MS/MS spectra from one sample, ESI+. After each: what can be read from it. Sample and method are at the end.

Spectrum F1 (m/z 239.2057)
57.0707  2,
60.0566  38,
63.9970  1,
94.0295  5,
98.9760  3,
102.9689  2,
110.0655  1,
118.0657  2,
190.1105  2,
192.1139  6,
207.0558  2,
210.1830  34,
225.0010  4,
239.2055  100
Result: Not annotated. tR 1237 s.

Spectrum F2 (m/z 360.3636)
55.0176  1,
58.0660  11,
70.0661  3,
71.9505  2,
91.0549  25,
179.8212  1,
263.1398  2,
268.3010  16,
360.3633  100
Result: Cetalkonium, CCCCCCCCCCCCCCCC[N+](C)(C)Cc1ccccc1 or a close isomer (C25H46N, [M]+). Likely class: Benzene and substituted derivatives. tR 1260 s.
Peak assignments: 58.0660: C3H8N+ | 70.0661: C4H8N+ | 91.0549: C7H7+ | 268.3010: C18H38N+ | 360.3633: C25H46N+ (precursor)
Ranked candidates for C25H46N [M]+: Cetalkonium, CCCCCCCCCCCCCCCC[N+](C)(C)Cc1ccccc1, p=0.96 | other, p=0.04

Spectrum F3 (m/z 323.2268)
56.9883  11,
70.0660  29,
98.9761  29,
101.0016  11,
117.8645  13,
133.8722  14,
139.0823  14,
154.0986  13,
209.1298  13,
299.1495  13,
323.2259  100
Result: Unknown. tR 1257 s.

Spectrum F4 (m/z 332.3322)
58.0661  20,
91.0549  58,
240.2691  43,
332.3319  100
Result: Benzyl-dimethyl-tetradecylammonium, CCCCCCCCCCCCCC[N+](C)(C)Cc1ccccc1 or a close isomer (C23H42N, [M]+). Likely class: Benzene and substituted derivatives. tR 1275 s.
Peak assignments: 58.0661: C3H8N+ | 91.0549: C7H7+ | 240.2691: C16H34N+ | 332.3319: C23H42N+ (precursor)
Ranked candidates for C23H42N [M]+: Benzyl-dimethyl-tetradecylammonium, CCCCCCCCCCCCCC[N+](C)(C)Cc1ccccc1, p=0.97 | other, p=0.03

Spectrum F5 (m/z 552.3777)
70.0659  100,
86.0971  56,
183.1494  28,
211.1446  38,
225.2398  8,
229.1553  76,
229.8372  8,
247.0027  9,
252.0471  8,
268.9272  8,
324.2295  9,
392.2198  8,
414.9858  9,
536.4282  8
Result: Ion C28H50N5O6+, likely [M+H]+ of C28H49N5O6; structure open. tR 1271 s.
Peak assignments: 70.0659: C4H8N+ | 86.0971: C5H12N+ | 183.1494: C10H19N2O+ | 211.1446: C11H19N2O2+ | 229.1553: C11H21N2O3+ | 324.2295: C17H30N3O3+ | 392.2198: C20H30N3O5+
Ranked candidates for C28H49N5O6 [M+H]+: CC(C)CC(N)C(=O)N1CCCC1C(=O)NC(CC(C)C)C(=O)N1CCCC1C(=O)NC(CC(C)C)C(=O)O, p=0.22 | CCC(C)C(N)C(=O)N1CCCC1C(=O)NC(C(=O)N1CCCC1C(=O)NC(C(=O)O)C(C)CC)C(C)CC (in silico), p=0.14 | other, p=0.64

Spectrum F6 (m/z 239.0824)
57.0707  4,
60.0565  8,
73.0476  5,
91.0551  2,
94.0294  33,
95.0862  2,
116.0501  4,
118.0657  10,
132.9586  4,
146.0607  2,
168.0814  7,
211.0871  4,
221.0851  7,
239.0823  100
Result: Ion C14H11N2O2+, likely [M+H]+ of C14H10N2O2; structure open. tR 1259 s.
Peak assignments: 91.0551: C7H7+ | 94.0294: C5H4NO+ | 116.0501: C8H6N+ | 118.0657: C8H8N+ | 146.0607: C9H8NO+ | 168.0814: C12H10N+ | 211.0871: C13H11N2O+ | 239.0823: C14H11N2O2+ (precursor)
Ranked candidates for C14H10N2O2 [M+H]+: 3-benzylpyrrolo[1,2-a]pyrazine-1,4-dione, O=C1N=C(Cc2ccccc2)C(=O)n2cccc21, p=0.13 | 2-benzylidene-8-hydroxyimidazo[1,2-a]pyridin-3-one, O=C1C(=Cc2ccccc2)N=C2C(O)=CC=CN12, p=0.03 | other, p=0.84

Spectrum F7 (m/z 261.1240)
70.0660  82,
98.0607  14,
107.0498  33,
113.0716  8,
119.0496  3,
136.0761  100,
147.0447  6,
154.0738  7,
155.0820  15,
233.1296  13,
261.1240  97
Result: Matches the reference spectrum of cyclo(tyrosyl-prolyl). Formula C14H16N2O3, ion [M+H]+, structure C1(=O)C(Cc2ccc(O)cc2)N=C(O)C2CCCN12. Belongs to Organic acids and derivatives / Carboxylic acids and derivatives. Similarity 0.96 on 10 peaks. tR 1314 s.
Peak assignments: 70.0660: C4H8N+ pyrrolinium (proline/pyrrolidine immonium) | 98.0607: C5H8NO+ | 107.0498: C7H7O+ hydroxybenzyl | 113.0716: C5H9N2O+ | 119.0496: C8H7O+ | 136.0761: C8H10NO+ tyrosine immonium | 147.0447: C9H7O2+ | 155.0820: C7H11N2O2+ | 233.1296: C13H17N2O2+ | 261.1240: C14H17N2O3+ (precursor)

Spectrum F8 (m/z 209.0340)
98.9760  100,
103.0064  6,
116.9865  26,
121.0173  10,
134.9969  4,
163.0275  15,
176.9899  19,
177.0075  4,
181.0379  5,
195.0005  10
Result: No confident match or formula. tR 1237 s.

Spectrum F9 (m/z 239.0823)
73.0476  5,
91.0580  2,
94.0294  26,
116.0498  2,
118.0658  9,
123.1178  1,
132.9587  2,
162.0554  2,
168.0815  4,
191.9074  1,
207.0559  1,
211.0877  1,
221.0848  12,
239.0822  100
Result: Ion C14H11N2O2+, likely [M+H]+ of C14H10N2O2; structure open. tR 1280 s.
Peak assignments: 94.0294: C5H4NO+ | 116.0498: C8H6N+ | 118.0658: C8H8N+ | 162.0554: C9H8NO2+ | 168.0815: C12H10N+ | 207.0559: C13H7N2O+ | 211.0877: C13H11N2O+ | 239.0822: C14H11N2O2+ (precursor)
Ranked candidates for C14H10N2O2 [M+H]+: 3-benzylpyrrolo[1,2-a]pyrazine-1,4-dione, O=C1N=C(Cc2ccccc2)C(=O)n2cccc21, p=0.16 | other, p=0.84

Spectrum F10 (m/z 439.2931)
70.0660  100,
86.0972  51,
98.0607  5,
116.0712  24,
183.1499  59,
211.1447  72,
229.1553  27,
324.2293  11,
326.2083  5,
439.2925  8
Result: Ion C22H39N4O5+, likely [M+H]+ of C22H38N4O5; structure open. Likely class: Polypeptides. tR 1246 s.
Peak assignments: 70.0660: C4H8N+ | 86.0972: C5H12N+ | 98.0607: C5H8NO+ | 116.0712: C5H10NO2+ | 183.1499: C10H19N2O+ | 211.1447: C11H19N2O2+ | 229.1553: C11H21N2O3+ | 324.2293: C17H30N3O3+ | 326.2083: C16H28N3O4+ | 439.2925: C22H39N4O5+ (precursor)
Ranked candidates for C22H38N4O5 [M+H]+: CC(C)CC(N)C(=O)N1CCCC1C(=O)N1CCCC1C(=O)NC(CC(C)C)C(=O)O, p=0.04 | CCC(C)C(NC(=O)C1CCCN1C(=O)C1CCCN1C(=O)C(N)CC(C)C)C(=O)O (in silico), p=0.04 | CCC(C)C(N)C(=O)N1CCCC1C(=O)N1CCCC1C(=O)NC(C(=O)O)C(C)CC (in silico), p=0.03 | CCC(C)C(N)C(=O)N1CCCC1C(=O)N1CCCC1C(=O)NC(CC(C)C)C(=O)O (in silico), p=0.03 | other, p=0.86

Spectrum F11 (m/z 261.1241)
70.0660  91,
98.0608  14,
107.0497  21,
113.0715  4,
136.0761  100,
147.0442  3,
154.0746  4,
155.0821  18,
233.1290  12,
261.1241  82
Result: Putatively cyclo(tyrosyl-prolyl) (C14H16N2O3, [M+H]+): O=C1C(Cc2ccc(O)cc2)N=C(O)C2CCCN12 Isomers are not excluded. Compound class: Organic acids and derivatives > Carboxylic acids and derivatives. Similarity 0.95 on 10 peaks. tR 1283 s.
Peak assignments: 70.0660: C4H8N+ pyrrolinium (proline/pyrrolidine immonium) | 98.0608: C5H8NO+ | 107.0497: C7H7O+ hydroxybenzyl | 113.0715: C5H9N2O+ | 136.0761: C8H10NO+ tyrosine immonium | 147.0442: C9H7O2+ | 155.0821: C7H11N2O2+ | 233.1290: C13H17N2O2+ | 261.1241: C14H17N2O3+ (precursor)

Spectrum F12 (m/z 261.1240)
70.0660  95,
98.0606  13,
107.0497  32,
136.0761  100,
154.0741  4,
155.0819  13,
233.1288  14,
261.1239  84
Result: C14H16N2O3, seen as [M+H]+. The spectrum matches cyclo(tyrosyl-prolyl), O=C1C(Cc2ccc(O)cc2)N=C(O)C2CCCN12 (MSI level 2). Stereochemistry is not determined. Class: Carboxylic acids and derivatives. tR 1335 s.
Peak assignments: 70.0660: C4H8N+ pyrrolinium (proline/pyrrolidine immonium) | 98.0606: C5H8NO+ | 107.0497: C7H7O+ hydroxybenzyl | 136.0761: C8H10NO+ tyrosine immonium | 155.0819: C7H11N2O2+ | 233.1288: C13H17N2O2+ | 261.1239: C14H17N2O3+ (precursor)

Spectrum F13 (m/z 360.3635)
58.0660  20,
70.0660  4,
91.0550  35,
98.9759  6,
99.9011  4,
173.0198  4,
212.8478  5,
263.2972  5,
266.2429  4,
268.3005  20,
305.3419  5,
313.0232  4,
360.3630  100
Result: No confident match or formula. tR 1239 s.

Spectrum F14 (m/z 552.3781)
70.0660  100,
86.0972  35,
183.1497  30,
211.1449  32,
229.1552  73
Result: Ion formula C28H50N5O6+; adduct and structure open. Likely class: Carboxylic acids and derivatives. tR 1246 s.
Peak assignments: 70.0660: C4H8N+ | 86.0972: C5H12N+ | 183.1497: C10H19N2O+ | 211.1449: C11H19N2O2+ | 229.1552: C11H21N2O3+

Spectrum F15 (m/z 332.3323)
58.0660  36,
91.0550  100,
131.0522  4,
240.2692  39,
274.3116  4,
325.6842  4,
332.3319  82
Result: Benzyl-dimethyl-tetradecylammonium, CCCCCCCCCCCCCC[N+](C)(C)Cc1ccccc1 or a close isomer (C23H42N, [M]+). Likely class: Benzene and substituted derivatives. tR 1297 s.
Peak assignments: 58.0660: C3H8N+ | 91.0550: C7H7+ | 240.2692: C16H34N+ | 332.3319: C23H42N+ (precursor)
Ranked candidates for C23H42N [M]+: Benzyl-dimethyl-tetradecylammonium, CCCCCCCCCCCCCC[N+](C)(C)Cc1ccccc1, p=0.96 | other, p=0.04

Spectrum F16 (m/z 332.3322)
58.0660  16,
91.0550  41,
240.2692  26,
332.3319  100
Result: Benzyl-dimethyl-tetradecylammonium, CCCCCCCCCCCCCC[N+](C)(C)Cc1ccccc1 or a close isomer (C23H42N, [M]+). Likely class: Benzene and substituted derivatives. tR 1214 s.
Peak assignments: 58.0660: C3H8N+ | 91.0550: C7H7+ | 240.2692: C16H34N+ | 332.3319: C23H42N+ (precursor)
Ranked candidates for C23H42N [M]+: Benzyl-dimethyl-tetradecylammonium, CCCCCCCCCCCCCC[N+](C)(C)Cc1ccccc1, p=0.96 | other, p=0.04

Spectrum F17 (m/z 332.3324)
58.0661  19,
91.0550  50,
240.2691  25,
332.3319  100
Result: Benzyl-dimethyl-tetradecylammonium, CCCCCCCCCCCCCC[N+](C)(C)Cc1ccccc1 or a close isomer (C23H42N, [M]+). Likely class: Benzene and substituted derivatives. tR 1234 s.
Peak assignments: 58.0661: C3H8N+ | 91.0550: C7H7+ | 240.2691: C16H34N+ | 332.3319: C23H42N+ (precursor)
Ranked candidates for C23H42N [M]+: Benzyl-dimethyl-tetradecylammonium, CCCCCCCCCCCCCC[N+](C)(C)Cc1ccccc1, p=0.96 | other, p=0.04

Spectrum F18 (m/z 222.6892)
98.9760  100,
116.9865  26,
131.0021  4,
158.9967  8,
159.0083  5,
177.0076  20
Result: Unassigned. tR 1238 s.

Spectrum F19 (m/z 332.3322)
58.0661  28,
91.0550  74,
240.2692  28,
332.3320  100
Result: Benzyl-dimethyl-tetradecylammonium, CCCCCCCCCCCCCC[N+](C)(C)Cc1ccccc1 or a close isomer (C23H42N, [M]+). Likely class: Benzene and substituted derivatives. tR 1255 s.
Peak assignments: 58.0661: C3H8N+ | 91.0550: C7H7+ | 240.2692: C16H34N+ | 332.3320: C23H42N+ (precursor)
Ranked candidates for C23H42N [M]+: Benzyl-dimethyl-tetradecylammonium, CCCCCCCCCCCCCC[N+](C)(C)Cc1ccccc1, p=0.97 | other, p=0.03

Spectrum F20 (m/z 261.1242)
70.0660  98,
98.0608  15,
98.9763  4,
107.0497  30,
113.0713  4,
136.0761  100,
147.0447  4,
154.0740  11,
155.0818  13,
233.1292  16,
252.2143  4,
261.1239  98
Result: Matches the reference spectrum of cyclo(tyrosyl-prolyl). Formula C14H16N2O3, ion [M+H]+, structure O=C1C(Cc2ccc(O)cc2)N=C(O)C2CCCN12. No standard was run, so an isomer is possible. Class: Organic acids and derivatives > Carboxylic acids and derivatives. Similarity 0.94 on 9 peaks. tR 1261 s.
Peak assignments: 70.0660: C4H8N+ pyrrolinium (proline/pyrrolidine immonium) | 98.0608: C5H8NO+ | 107.0497: C7H7O+ hydroxybenzyl | 113.0713: C5H9N2O+ | 136.0761: C8H10NO+ tyrosine immonium | 147.0447: C9H7O2+ | 154.0740: C7H10N2O2+• | 155.0818: C7H11N2O2+ | 233.1292: C13H17N2O2+ | 261.1239: C14H17N2O3+ (precursor)

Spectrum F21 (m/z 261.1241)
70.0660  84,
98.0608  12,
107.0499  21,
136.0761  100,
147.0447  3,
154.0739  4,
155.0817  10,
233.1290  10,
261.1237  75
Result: Neutral formula C14H16N2O3 ([M+H]+); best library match cyclo(tyrosyl-prolyl), SMILES O=C1C(Cc2ccc(O)cc2)N=C(O)C2CCCN12. No standard was run, so an isomer is possible. Belongs to Carboxylic acids and derivatives. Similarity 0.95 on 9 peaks. tR 1375 s.
Peak assignments: 70.0660: C4H8N+ pyrrolinium (proline/pyrrolidine immonium) | 98.0608: C5H8NO+ | 107.0499: C7H7O+ hydroxybenzyl | 136.0761: C8H10NO+ tyrosine immonium | 147.0447: C9H7O2+ | 155.0817: C7H11N2O2+ | 233.1290: C13H17N2O2+ | 261.1237: C14H17N2O3+ (precursor)

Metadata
Source: Pseudomonas fluorescens
Instrument: Q Exactive
Preparation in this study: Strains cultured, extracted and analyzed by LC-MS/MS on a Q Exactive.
Strain: FW300-N2E3
Data set: Tiny Earth JGI strains Batch 1
Keywords: Tiny Earth, JGI, Antibiotic Discovery
